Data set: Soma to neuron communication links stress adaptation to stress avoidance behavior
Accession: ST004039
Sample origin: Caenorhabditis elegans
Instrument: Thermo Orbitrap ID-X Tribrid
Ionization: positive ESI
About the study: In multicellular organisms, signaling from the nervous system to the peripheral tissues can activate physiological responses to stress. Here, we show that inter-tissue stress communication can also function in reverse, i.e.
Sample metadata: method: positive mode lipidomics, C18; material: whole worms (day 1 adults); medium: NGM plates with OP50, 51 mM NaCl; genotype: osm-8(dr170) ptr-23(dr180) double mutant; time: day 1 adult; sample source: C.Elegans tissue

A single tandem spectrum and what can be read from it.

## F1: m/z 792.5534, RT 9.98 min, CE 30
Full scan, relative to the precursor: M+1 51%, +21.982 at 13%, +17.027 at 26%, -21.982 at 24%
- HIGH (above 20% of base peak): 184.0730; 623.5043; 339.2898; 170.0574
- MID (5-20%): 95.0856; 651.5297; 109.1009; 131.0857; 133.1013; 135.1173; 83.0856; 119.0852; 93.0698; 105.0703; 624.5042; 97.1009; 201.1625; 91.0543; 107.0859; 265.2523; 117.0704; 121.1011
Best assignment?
Ion formula C45H79NO8P+; adduct and structure open.
